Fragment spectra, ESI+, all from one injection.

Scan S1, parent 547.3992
strong (>30%): 193.0134 [C9H5O5+] 305.1371 [C17H21O5+] 306.1429
medium (5-30%): 113.1257 115.1423 165.1323 249.0953 305.0888 307.1493 323.1457 324.1439 421.2184 449.3541 509.0996
Call: The ion is C33H55O6+. Class: Benzene and substituted derivatives. (p = 0.98). Eluted at 9.6 min.
Possible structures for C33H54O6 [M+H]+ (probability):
Tris(2-ethylhexyl)trimellitate, CCCCC(CC)COC(=O)c1ccc(C(=O)OCC(CC)CCCC)c(C(=O)OCC(CC)CCCC)c1 0.30
trioctyl benzene-1,2,4-tricarboxylate, CCCCCCCCOC(=O)c1ccc(C(=O)OCCCCCCCC)c(C(=O)OCCCCCCCC)c1 0.25
CCCCCC(C)COC(=O)c1ccc(C(=O)OCCC(C)CCCC)c(C(=O)OCCCCC(C)CC)c1 0.04
not listed 0.41

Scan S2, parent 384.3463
strong (>30%): 338.3422 [C22H44NO+]
medium (5-30%): 117.9940 135.0777 142.1228 [C8H16NO+] 193.2018 209.1490 273.0289 282.2877 320.2417 321.3060 339.3417 340.3509 347.1102 382.3250
Call: The ion is C23H46NO3+. (p = 0.93). Eluted at 7.6 min.

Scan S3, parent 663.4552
strong (>30%): 495.2683 607.3900 [C38H56O4P+] 663.4561 [C42H64O4P+ (precursor)]
medium (5-30%): 251.0455 327.0757 328.0833 383.1406 [C22H24O4P+] 439.2010 [C26H32O4P+] 440.2094 [C26H33O4P+•] 496.2696 551.3309 552.3342 [C34H49O4P+•] 608.3967 [C38H57O4P+•]
weak (<5%): 252.0542
Call: Tris(2,4-di-tert-butylphenyl)phosphate, C42H63O4P, [M+H]+, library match (level 2). SMILES CC(C)(C)c1ccc(OP(=O)(Oc2ccc(C(C)(C)C)cc2C(C)(C)C)Oc2ccc(C(C)(C)C)cc2C(C)(C)C)c(C(C)(C)C)c1. (Organic acids and derivatives / Organic phosphoric acids and derivatives). Eluted at 10.0 min.

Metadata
Sample: a blank or control run
